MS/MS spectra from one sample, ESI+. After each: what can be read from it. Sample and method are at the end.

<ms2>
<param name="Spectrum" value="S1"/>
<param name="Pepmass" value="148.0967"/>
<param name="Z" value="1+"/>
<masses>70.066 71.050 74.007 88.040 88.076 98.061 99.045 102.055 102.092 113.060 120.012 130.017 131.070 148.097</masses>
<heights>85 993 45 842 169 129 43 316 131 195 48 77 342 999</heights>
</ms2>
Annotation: Ion formula C6H14NO3+; adduct and structure open. Observed at 1.1 min.
Annotated peaks: 148.097 precursor; 131.070 C6H11O3+ (loss of NH3); 113.060 C6H9O2+ (loss of H2O + NH3); 102.092 C5H12NO+ (loss of CH2O2); 102.055 C4H8NO2+ (loss of C2H6O); 99.045 C5H7O2+ (loss of CH7NO); 98.061 C5H8NO+ (loss of CH6O2); 88.076 C4H10NO+ (loss of C2H4O2); 88.040 C3H6NO2+ (loss of C3H8O); 71.050 C4H7O+ (loss of C2H7NO2); 70.066 C4H8N+ (loss of C2H6O3)

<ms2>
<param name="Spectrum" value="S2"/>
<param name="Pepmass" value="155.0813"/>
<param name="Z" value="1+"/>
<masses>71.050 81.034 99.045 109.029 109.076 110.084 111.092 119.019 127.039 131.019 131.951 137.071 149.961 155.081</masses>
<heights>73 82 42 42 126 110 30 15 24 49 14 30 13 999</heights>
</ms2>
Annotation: Ion formula C7H11N2O2+; adduct and structure open. Observed at 1.1 min.
Annotated peaks: 155.081 precursor; 137.071 C7H9N2O+ (loss of H2O); 111.092 C6H11N2+ (loss of CO2); 109.076 C6H9N2+ (loss of CH2O2); 109.029 C6H5O2+ (loss of CH6N2); 99.045 C5H7O2+ (loss of C2H4N2); 81.034 C5H5O+ (loss of C2H6N2O); 71.050 C4H7O+ (loss of C3H4N2O)

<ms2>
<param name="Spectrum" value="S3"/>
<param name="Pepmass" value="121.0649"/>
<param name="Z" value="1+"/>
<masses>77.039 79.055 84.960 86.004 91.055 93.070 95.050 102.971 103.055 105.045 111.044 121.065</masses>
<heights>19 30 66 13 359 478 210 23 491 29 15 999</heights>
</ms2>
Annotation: Ion formula C8H9O+; adduct and structure open. Observed at 0.7 min.
Annotated peaks: 121.065 precursor; 103.055 C8H7+ (loss of H2O); 95.050 C6H7O+ (loss of C2H2); 93.070 C7H9+ (loss of CO); 91.055 C7H7+ (loss of CH2O); 79.055 C6H7+ (loss of C2H2O)

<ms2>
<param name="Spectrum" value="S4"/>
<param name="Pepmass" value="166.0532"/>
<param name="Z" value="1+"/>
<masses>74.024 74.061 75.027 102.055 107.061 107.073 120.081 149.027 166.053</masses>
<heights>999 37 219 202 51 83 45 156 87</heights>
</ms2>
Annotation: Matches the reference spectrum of Methionine sulfoxide. Formula C5H11NO3S, ion [M+H]+, structure CS(=O)CCC(N)C(=O)O. Observed at 1.2 min.
Annotated peaks: 166.053 precursor; 149.027 C5H9O3S+ (loss of NH3); 102.055 C4H8NO2+ (loss of CH4OS); 74.061 C3H8NO+ (loss of C2H4O2S); 74.024 C2H4NO2+ (loss of C3H8OS)

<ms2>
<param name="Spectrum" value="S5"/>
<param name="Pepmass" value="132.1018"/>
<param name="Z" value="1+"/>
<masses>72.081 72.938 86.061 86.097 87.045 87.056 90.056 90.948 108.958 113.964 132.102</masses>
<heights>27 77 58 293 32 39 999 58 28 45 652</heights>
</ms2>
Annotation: Likely formula C6H13NO2 ([M+H]+, ion C6H14NO2+). Class: Carboxylic acids and derivatives. Observed at 1.1 min.
Chance of each structure for C6H13NO2 [M+H]+: 2-(propan-2-ylamino)propanoic acid, CC(C)NC(C)C(=O)O 0.05; Leucine, CC(C)CC(N)C(=O)O 0.05; not listed 0.90
Annotated peaks: 132.102 precursor; 90.056 C3H8NO2+ (loss of C3H6); 86.097 C5H12N+ (loss of CH2O2); 86.061 C4H8NO+ (loss of C2H6O)

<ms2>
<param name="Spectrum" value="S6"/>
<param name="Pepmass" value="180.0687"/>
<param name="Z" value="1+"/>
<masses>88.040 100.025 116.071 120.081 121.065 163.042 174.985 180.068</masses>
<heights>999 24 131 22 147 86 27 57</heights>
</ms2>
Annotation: Likely formula C6H13NO3S ([M+H]+, ion C6H14NO3S+). Class: Carboxylic acids and derivatives. Observed at 1.1 min.
Annotated peaks: 180.068 precursor; 163.042 C6H11O3S+ (loss of NH3); 116.071 C5H10NO2+ (loss of CH4OS); 88.040 C3H6NO2+ (loss of C3H8OS)

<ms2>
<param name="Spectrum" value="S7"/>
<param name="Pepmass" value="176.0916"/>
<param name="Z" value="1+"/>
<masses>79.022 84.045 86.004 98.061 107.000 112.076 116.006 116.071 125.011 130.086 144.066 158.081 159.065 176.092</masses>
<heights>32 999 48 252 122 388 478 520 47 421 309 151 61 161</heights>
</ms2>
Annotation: Likely formula C7H13NO4 ([M+H]+, ion C7H14NO4+). Class: Carboxylic acids and derivatives. Observed at 1.3 min.
Chance of each structure for C7H13NO4 [M+H]+: dimethyl 2-aminopentanedioate, COC(=O)CCC(N)C(=O)OC 0.56; not listed 0.44
Annotated peaks: 176.092 precursor; 159.065 C7H11O4+ (loss of NH3); 158.081 C7H12NO3+ (loss of H2O); 144.066 C6H10NO3+ (loss of CH4O); 130.086 C6H12NO2+ (loss of CH2O2); 116.071 C5H10NO2+ (loss of C2H4O2); 112.076 C6H10NO+ (loss of CH2O2 + H2O); 98.061 C5H8NO+ (loss of C2H6O3); 84.045 C4H6NO+ (loss of C3H8O3)

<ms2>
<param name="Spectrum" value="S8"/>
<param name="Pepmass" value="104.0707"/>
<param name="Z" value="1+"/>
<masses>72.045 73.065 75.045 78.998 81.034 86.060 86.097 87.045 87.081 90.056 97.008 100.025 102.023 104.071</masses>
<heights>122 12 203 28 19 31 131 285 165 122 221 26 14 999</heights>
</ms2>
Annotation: Likely formula C4H9NO2 ([M+H]+, ion C4H10NO2+). Class: Carboxylic acids and derivatives. Observed at 1.1 min.
Chance of each structure for C4H9NO2 [M+H]+: Beta-alanine methyl ester, COC(=O)CCN 0.10; not listed 0.90
Annotated peaks: 104.071 precursor; 90.056 C3H8NO2+ (loss of CH2); 87.045 C4H7O2+ (loss of NH3); 86.060 C4H8NO+ (loss of H2O); 75.045 C3H7O2+ (loss of CH3N); 72.045 C3H6NO+ (loss of CH4O)

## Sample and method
Study organism: Streptomyces
Mass spectrometer: Q Exactive
Genotype: wild type
Extract: methanol
Study: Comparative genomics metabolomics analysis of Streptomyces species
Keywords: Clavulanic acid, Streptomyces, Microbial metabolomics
